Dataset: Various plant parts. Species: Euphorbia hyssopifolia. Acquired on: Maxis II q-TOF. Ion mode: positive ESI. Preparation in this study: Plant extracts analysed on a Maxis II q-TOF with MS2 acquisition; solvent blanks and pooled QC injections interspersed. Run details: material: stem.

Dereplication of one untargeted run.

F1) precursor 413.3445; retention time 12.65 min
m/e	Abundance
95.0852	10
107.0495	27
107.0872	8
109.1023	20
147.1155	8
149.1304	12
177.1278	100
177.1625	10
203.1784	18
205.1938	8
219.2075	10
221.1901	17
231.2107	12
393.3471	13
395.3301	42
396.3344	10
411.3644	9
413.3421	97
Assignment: Ion formula C28H45O2+; adduct and structure open.
Chance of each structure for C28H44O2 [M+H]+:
  1alpha-hydroxyvitamin D2, C=C1C(=CC=C2CCCC3(C)C2CCC3C(C)C=CC(C)C(C)C)CC(O)CC1O 0.46
  zymosterol intermediate 1b, CC(C)=CCCC(C)C1CCC2C3=C(CCC21C)C1(C)CCC(O)C(C=O)C1CC3 0.20
  Parguesterol A, C=C(CCC(C)C1CCC2C3C(C=O)=C4CC(O)CCC4(C)C3CCC12C)C(C)C 0.05
  other 0.29
Peak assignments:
  m/z 95.0852 C7H11+
  m/z 107.0495 C7H7O+
  m/z 177.1278 C12H17O+
  m/z 221.1901 C15H25O+
  m/z 231.2107 C17H27+
  m/z 395.3301 C28H43O+ (loss of H2O)
  m/z 413.3421 precursor

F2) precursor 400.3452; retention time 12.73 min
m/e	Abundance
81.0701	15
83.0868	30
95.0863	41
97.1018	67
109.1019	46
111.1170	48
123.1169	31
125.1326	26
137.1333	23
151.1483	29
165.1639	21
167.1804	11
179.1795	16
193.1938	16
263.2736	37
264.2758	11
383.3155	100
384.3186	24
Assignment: Ion formula C23H46NO4+; adduct and structure open.
Peak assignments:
  m/z 81.0701 C6H9+
  m/z 95.0863 C7H11+
  m/z 97.1018 C7H13+
  m/z 109.1019 C8H13+
  m/z 111.1170 C8H15+
  m/z 125.1326 C9H17+
  m/z 137.1333 C10H17+
  m/z 151.1483 C11H19+
  m/z 165.1639 C12H21+
  m/z 179.1795 C13H23+
  m/z 263.2736 C19H35+
  m/z 383.3155 C23H43O4+ (loss of NH3)

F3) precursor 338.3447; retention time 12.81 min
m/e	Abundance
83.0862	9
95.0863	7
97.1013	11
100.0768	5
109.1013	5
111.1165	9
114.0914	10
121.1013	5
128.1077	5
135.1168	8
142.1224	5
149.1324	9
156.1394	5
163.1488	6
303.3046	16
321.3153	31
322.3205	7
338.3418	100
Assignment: C22H44NO+; most likely C22H43NO as [M+H]+. No structure assigned. Likely class: Fatty Acyls.
Peak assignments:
  m/z 83.0862 C6H11+
  m/z 95.0863 C7H11+
  m/z 97.1013 C7H13+
  m/z 109.1013 C8H13+
  m/z 111.1165 C8H15+
  m/z 114.0914 C6H12NO+
  m/z 128.1077 C7H14NO+
  m/z 142.1224 C8H16NO+
  m/z 303.3046 C22H39+ (loss of H2O + NH3)
  m/z 321.3153 C22H41O+ (loss of NH3)
  m/z 338.3418 precursor

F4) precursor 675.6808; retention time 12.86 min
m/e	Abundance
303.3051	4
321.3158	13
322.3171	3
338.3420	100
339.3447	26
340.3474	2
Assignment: Ion formula C44H87N2O2+; adduct and structure open. Likely class: Fatty Acyls.
Peak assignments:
  m/z 321.3158 C22H41O+
  m/z 338.3420 C22H44NO+

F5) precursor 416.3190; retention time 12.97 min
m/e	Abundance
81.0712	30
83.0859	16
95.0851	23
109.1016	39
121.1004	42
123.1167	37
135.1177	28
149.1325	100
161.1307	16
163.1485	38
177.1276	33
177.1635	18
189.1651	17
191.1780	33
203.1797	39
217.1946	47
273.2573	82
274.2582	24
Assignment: Ion formula C26H42NO3+; adduct and structure open. Likely class: Prenol lipids.
Peak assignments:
  m/z 83.0859 C6H11+
  m/z 95.0851 C7H11+
  m/z 109.1016 C8H13+
  m/z 177.1276 C12H17O+
  m/z 177.1635 C13H21+
  m/z 217.1946 C16H25+
  m/z 273.2573 C20H33+

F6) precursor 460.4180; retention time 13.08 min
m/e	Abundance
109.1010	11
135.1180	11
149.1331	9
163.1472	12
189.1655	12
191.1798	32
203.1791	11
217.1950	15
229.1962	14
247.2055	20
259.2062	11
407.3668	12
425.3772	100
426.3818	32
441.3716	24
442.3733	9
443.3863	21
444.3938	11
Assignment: C30H54NO2+; most likely C30H50O2 as [M+NH4]+. No structure assigned.
Peak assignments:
  m/z 109.1010 C8H13+
  m/z 191.1798 C14H23+
  m/z 217.1950 C16H25+
  m/z 247.2055 C17H27O+
  m/z 259.2062 C18H27O+
  m/z 407.3668 C30H47+ (loss of 2 H2O + NH3)
  m/z 425.3772 C30H49O+ (loss of H2O + NH3)
  m/z 443.3863 C30H51O2+ (loss of NH3)

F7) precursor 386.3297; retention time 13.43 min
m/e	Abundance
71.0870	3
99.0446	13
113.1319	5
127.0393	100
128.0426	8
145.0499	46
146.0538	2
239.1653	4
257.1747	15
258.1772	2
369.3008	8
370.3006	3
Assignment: C22H44NO4+; most likely C22H40O4 as [M+NH4]+. No structure assigned. Likely class: Fatty Acyls.
Peak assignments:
  m/z 99.0446 C5H7O2+
  m/z 113.1319 C8H17+
  m/z 127.0393 C6H7O3+
  m/z 145.0499 C6H9O4+
  m/z 257.1747 C14H25O4+
  m/z 369.3008 C22H41O4+ (loss of NH3)

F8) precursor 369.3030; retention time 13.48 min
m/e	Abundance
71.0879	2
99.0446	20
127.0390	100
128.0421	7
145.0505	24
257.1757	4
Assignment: C22H41O4+; most likely C22H40O4 as [M+H]+. No structure assigned. Likely class: Fatty Acyls.
Peak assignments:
  m/z 99.0446 C5H7O2+
  m/z 127.0390 C6H7O3+
  m/z 145.0505 C6H9O4+
  m/z 257.1757 C14H25O4+

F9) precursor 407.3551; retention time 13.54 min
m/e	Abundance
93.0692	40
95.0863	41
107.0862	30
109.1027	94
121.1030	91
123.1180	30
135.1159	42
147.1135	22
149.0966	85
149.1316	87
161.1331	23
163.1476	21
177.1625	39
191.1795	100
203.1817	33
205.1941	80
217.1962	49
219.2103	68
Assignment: Ion formula C26H47O3+; adduct and structure open.
Chance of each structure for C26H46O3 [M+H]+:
  CCC1C(O)C2C3CCC(C(C)CCCO)C3(C)CCC2C2(C)CCC(O)CC12 0.14
  CC(OCC(C)(C)O)C1CCC2C3CCC4CC(C)(O)CCC4(C)C3CCC12C 0.12
  COC1CC2(C)C(CCCC(C)(C)O)CCC2C2CCC3CC(O)CCC3(C)C12 0.08
  CC(C)(O)CCC(C)(O)C1CCC2C3CCC4CC(O)CCC4(C)C3CCC21C 0.05
  other 0.61
Peak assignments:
  m/z 93.0692 C7H9+
  m/z 95.0863 C7H11+
  m/z 107.0862 C8H11+
  m/z 149.0966 C10H13O+
  m/z 161.1331 C12H17+
  m/z 191.1795 C14H23+
  m/z 205.1941 C15H25+
  m/z 219.2103 C16H27+

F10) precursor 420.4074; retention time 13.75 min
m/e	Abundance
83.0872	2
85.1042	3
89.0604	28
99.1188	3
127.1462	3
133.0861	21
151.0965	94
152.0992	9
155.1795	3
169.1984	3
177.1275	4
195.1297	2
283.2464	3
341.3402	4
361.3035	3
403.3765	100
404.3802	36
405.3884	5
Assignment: C24H54NO4+; most likely C24H50O4 as [M+NH4]+. No structure assigned.
Chance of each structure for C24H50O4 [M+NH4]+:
  2-[2-(2-octadecoxyethoxy)ethoxy]ethanol, CCCCCCCCCCCCCCCCCCOCCOCCOCCO 0.50
  CC(C)CCCCCCCCCCCCCCCOCCOCCOCCO (in silico) 0.03
  other 0.47
Peak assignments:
  m/z 151.0965 C6H15O4+
  m/z 341.3402 C22H45O2+ (loss of C2H9NO2)
  m/z 403.3765 C24H51O4+ (loss of NH3)

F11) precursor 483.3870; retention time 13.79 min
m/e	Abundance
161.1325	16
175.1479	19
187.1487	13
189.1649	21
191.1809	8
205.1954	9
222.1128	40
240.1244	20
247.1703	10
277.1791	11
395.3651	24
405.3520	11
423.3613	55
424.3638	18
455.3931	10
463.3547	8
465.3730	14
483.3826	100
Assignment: C32H51O3+; most likely C32H50O3 as [M+H]+. No structure assigned. Likely class: Prenol lipids.
Peak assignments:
  m/z 161.1325 C12H17+
  m/z 175.1479 C13H19+
  m/z 187.1487 C14H19+
  m/z 205.1954 C15H25+
  m/z 247.1703 C16H23O2+
  m/z 277.1791 C17H25O3+
  m/z 405.3520 C30H45+ (loss of C2H6O3)
  m/z 423.3613 C30H47O+ (loss of C2H4O2)
  m/z 465.3730 C32H49O2+ (loss of H2O)
  m/z 483.3826 precursor

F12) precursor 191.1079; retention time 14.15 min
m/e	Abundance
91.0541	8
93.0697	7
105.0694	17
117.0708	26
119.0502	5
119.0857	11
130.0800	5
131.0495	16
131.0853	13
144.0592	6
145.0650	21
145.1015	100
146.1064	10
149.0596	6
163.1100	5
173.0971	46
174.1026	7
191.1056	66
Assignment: Ion formula C12H15O2+; adduct and structure open. Likely class: Benzofurans.
Peak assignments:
  m/z 91.0541 C7H7+
  m/z 93.0697 C7H9+ (loss of C5H6O2)
  m/z 105.0694 C8H9+ (loss of C4H6O2)
  m/z 117.0708 C9H9+ (loss of C3H6O2)
  m/z 119.0857 C9H11+ (loss of C3H4O2)
  m/z 131.0495 C9H7O+ (loss of C3H8O)
  m/z 131.0853 C10H11+ (loss of C2H4O2)
  m/z 145.0650 C10H9O+ (loss of C2H6O)
  m/z 145.1015 C11H13+ (loss of CH2O2)
  m/z 149.0596 C9H9O2+ (loss of C3H6)
  m/z 191.1056 precursor

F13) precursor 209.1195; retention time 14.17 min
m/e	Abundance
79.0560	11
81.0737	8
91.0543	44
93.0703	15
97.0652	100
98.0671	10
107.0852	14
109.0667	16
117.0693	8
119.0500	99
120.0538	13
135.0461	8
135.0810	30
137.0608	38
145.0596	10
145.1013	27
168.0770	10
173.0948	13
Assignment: Ion formula C12H17O3+; adduct and structure open. Another ion of the same compound would help confirm this.
Peak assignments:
  m/z 91.0543 C7H7+
  m/z 93.0703 C7H9+
  m/z 97.0652 C6H9O+
  m/z 107.0852 C8H11+
  m/z 117.0693 C9H9+ (loss of C3H8O3)
  m/z 119.0500 C8H7O+ (loss of C4H10O2)
  m/z 135.0810 C9H11O+ (loss of C3H6O2)
  m/z 145.1013 C11H13+ (loss of CH2O2 + H2O)

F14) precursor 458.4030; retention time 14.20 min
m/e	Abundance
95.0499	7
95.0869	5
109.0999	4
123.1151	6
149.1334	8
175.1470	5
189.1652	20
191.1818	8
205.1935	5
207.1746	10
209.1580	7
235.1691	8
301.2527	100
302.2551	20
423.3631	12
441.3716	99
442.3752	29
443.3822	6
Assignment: C30H52NO2+; most likely C30H48O2 as [M+NH4]+. No structure assigned.
Peak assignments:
  m/z 95.0499 C6H7O+
  m/z 207.1746 C14H23O+
  m/z 235.1691 C15H23O2+
  m/z 301.2527 C21H33O+
  m/z 423.3631 C30H47O+ (loss of H2O + NH3)
  m/z 441.3716 C30H49O2+ (loss of NH3)

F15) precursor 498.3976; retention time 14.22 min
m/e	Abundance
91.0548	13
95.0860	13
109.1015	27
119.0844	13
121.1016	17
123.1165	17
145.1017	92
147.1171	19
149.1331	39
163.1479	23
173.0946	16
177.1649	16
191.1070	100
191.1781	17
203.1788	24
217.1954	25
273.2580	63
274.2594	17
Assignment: C32H52NO3+; most likely C32H48O3 as [M+NH4]+. No structure assigned. Likely class: Prenol lipids.
Peak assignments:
  m/z 91.0548 C7H7+
  m/z 95.0860 C7H11+
  m/z 109.1015 C8H13+
  m/z 145.1017 C11H13+
  m/z 191.1070 C12H15O2+
  m/z 217.1954 C16H25+
  m/z 273.2580 C20H33+

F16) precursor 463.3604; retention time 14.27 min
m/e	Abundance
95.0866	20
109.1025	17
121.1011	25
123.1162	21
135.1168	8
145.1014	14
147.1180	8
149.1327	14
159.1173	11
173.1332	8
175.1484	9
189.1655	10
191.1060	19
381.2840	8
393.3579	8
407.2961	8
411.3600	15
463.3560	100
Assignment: Ion formula C32H47O2+; adduct and structure open.
Peak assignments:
  m/z 145.1014 C11H13+
  m/z 159.1173 C12H15+
  m/z 173.1332 C13H17+
  m/z 175.1484 C13H19+
  m/z 191.1060 C12H15O2+
  m/z 407.2961 C28H39O2+ (loss of C4H8)
  m/z 463.3560 precursor

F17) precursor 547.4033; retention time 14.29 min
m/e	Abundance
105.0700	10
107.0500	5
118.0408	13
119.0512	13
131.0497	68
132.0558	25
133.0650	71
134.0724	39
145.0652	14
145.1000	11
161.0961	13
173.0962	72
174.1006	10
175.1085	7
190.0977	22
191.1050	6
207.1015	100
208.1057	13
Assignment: Unassigned.

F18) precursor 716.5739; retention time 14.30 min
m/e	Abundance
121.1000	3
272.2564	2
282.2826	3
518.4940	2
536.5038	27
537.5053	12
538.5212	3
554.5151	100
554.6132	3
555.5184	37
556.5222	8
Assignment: [M+H-H2O]+ of HexCer 34:0;O4, C40H79NO10.
Peak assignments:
  m/z 536.5038 C34H66NO3+
  m/z 554.5151 C34H68NO4+

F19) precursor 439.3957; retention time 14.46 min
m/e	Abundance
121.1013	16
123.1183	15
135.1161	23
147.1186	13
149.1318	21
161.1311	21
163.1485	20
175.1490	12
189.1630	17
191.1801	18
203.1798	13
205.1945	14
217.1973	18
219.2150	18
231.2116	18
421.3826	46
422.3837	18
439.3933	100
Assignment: Ion formula C31H51O+; adduct and structure open. Likely class: Prenol lipids.
Peak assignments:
  m/z 175.1490 C13H19+
  m/z 189.1630 C14H21+
  m/z 191.1801 C14H23+
  m/z 205.1945 C15H25+
  m/z 231.2116 C17H27+
  m/z 421.3826 C31H49+ (loss of H2O)
  m/z 439.3933 precursor

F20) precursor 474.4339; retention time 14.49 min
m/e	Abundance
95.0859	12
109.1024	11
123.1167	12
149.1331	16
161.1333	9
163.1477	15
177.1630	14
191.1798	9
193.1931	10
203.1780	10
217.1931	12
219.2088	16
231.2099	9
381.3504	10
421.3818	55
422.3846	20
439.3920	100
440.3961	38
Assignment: C31H56NO2+; most likely C31H52O2 as [M+NH4]+. No structure assigned.
Peak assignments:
  m/z 95.0859 C7H11+
  m/z 161.1333 C12H17+
  m/z 177.1630 C13H21+
  m/z 191.1798 C14H23+
  m/z 231.2099 C17H27+
  m/z 381.3504 C28H45+ (loss of C3H11NO2)
  m/z 421.3818 C31H49+ (loss of 2 H2O + NH3)
  m/z 439.3920 C31H51O+ (loss of H2O + NH3)

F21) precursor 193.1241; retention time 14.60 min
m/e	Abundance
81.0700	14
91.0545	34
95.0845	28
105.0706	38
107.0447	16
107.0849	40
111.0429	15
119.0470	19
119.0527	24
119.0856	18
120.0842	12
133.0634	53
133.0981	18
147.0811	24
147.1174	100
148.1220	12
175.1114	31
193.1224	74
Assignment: Ion formula C12H17O2+; adduct and structure open.
Peak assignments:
  m/z 81.0700 C6H9+
  m/z 91.0545 C7H7+
  m/z 105.0706 C8H9+ (loss of C4H8O2)
  m/z 107.0849 C8H11+ (loss of C4H6O2)
  m/z 119.0856 C9H11+ (loss of C3H6O2)
  m/z 147.0811 C10H11O+ (loss of C2H6O)
  m/z 175.1114 C12H15O+ (loss of H2O)
  m/z 193.1224 precursor

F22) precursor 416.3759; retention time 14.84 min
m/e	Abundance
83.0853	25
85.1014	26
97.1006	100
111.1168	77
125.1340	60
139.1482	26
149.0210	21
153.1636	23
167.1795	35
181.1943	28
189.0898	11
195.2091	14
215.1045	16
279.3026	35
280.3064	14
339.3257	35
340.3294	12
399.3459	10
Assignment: C24H50NO4+; most likely C24H46O4 as [M+NH4]+. No structure assigned.
Peak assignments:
  m/z 83.0853 C6H11+
  m/z 85.1014 C6H13+
  m/z 97.1006 C7H13+
  m/z 111.1168 C8H15+
  m/z 139.1482 C10H19+
  m/z 153.1636 C11H21+
  m/z 167.1795 C12H23+
  m/z 181.1943 C13H25+
  m/z 339.3257 C22H43O2+ (loss of C2H7NO2)
  m/z 399.3459 C24H47O4+ (loss of NH3)

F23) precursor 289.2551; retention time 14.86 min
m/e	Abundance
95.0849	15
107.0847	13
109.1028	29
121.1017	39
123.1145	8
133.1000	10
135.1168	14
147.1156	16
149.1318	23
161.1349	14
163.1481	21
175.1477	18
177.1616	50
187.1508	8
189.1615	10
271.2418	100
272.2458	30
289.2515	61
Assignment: Ion formula C20H33O+; adduct and structure open.
Peak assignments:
  m/z 95.0849 C7H11+
  m/z 107.0847 C8H11+
  m/z 175.1477 C13H19+
  m/z 271.2418 C20H31+ (loss of H2O)
  m/z 289.2515 precursor

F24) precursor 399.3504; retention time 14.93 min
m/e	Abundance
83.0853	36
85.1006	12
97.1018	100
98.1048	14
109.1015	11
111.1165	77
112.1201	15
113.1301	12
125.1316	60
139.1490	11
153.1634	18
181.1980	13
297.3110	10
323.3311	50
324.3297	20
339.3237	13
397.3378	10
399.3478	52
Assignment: Ion formula C24H47O4+; adduct and structure open. Another ion of the same compound would help confirm this.
Peak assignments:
  m/z 83.0853 C6H11+
  m/z 85.1006 C6H13+
  m/z 97.1018 C7H13+
  m/z 109.1015 C8H13+
  m/z 111.1165 C8H15+
  m/z 125.1316 C9H17+
  m/z 139.1490 C10H19+
  m/z 153.1634 C11H21+
  m/z 323.3311 C22H43O+ (loss of C2H4O3)
  m/z 399.3478 precursor

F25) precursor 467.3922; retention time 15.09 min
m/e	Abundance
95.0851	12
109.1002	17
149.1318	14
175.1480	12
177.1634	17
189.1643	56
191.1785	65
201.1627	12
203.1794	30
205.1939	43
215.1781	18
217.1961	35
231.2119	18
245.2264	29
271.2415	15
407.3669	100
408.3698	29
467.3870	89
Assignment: Ion formula C32H51O2+; adduct and structure open. Likely class: Prenol lipids.
Peak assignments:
  m/z 95.0851 C7H11+
  m/z 109.1002 C8H13+
  m/z 175.1480 C13H19+
  m/z 177.1634 C13H21+
  m/z 189.1643 C14H21+
  m/z 191.1785 C14H23+
  m/z 217.1961 C16H25+
  m/z 245.2264 C18H29+
  m/z 271.2415 C20H31+
  m/z 407.3669 C30H47+ (loss of C2H4O2)
  m/z 467.3870 precursor

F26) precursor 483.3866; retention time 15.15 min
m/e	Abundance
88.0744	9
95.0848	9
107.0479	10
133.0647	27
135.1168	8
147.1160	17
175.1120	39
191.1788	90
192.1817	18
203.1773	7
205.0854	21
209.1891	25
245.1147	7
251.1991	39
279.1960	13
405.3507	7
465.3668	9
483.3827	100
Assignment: Ion formula C32H51O3+; adduct and structure open.
Peak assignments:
  m/z 95.0848 C7H11+
  m/z 133.0647 C9H9O+
  m/z 175.1120 C12H15O+
  m/z 191.1788 C14H23+
  m/z 205.0854 C12H13O3+
  m/z 209.1891 C14H25O+
  m/z 279.1960 C17H27O3+
  m/z 405.3507 C30H45+ (loss of C2H6O3)
  m/z 483.3827 precursor

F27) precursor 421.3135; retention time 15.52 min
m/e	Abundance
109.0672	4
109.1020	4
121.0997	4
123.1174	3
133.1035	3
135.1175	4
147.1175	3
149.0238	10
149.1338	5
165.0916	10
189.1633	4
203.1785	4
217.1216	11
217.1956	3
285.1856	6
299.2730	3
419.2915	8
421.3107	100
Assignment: Ion formula C29H41O2+; adduct and structure open. Another ion of the same compound would help confirm this.
Peak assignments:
  m/z 109.1020 C8H13+
  m/z 165.0916 C10H13O2+
  m/z 189.1633 C14H21+
  m/z 217.1216 C14H17O2+
  m/z 217.1956 C16H25+
  m/z 285.1856 C19H25O2+
  m/z 299.2730 C22H35+
  m/z 421.3107 precursor

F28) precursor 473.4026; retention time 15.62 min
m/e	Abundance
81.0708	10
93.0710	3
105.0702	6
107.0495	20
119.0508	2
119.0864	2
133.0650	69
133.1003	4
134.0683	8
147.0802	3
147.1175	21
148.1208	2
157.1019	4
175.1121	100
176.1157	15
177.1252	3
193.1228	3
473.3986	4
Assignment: Ion formula C31H53O3+; adduct and structure open.
Peak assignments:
  m/z 81.0708 C6H9+
  m/z 105.0702 C8H9+
  m/z 107.0495 C7H7O+
  m/z 133.0650 C9H9O+
  m/z 157.1019 C12H13+
  m/z 175.1121 C12H15O+
  m/z 473.3986 precursor

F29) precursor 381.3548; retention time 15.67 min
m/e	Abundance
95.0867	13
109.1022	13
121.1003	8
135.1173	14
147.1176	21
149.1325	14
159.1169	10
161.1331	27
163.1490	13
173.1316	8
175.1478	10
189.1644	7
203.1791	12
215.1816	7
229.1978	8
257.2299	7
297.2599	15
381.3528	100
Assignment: Ion formula C28H45+; adduct and structure open. Likely class: Steroids and steroid derivatives.
Chance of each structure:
  24-Methylenecholesterol, C=C(CCC(C)C1CCC2C3CC=C4CC(O)CCC4(C)C3CCC12C)C(C)C as [M+H-H2O]+ 0.07
  CC(CC1=CCCCC1)C1CCC2C3CC=C4CCCCC4(C)C3CCC12C as [M+H]+ 0.04
  CC(C=CC(C)C(C)C)=C1CCC2C3CC=C4CCCCC4(C)C3CCC12C as [M+H]+ 0.03
  CCC(C)(O)CCCC(C)C1CCC2C3CC=C4CC(O)CCC4(C)C3CCC12C as [M+H-2H2O]+ 0.03
  other 0.83
Peak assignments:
  m/z 159.1169 C12H15+
  m/z 161.1331 C12H17+
  m/z 173.1316 C13H17+
  m/z 175.1478 C13H19+
  m/z 189.1644 C14H21+
  m/z 381.3528 precursor
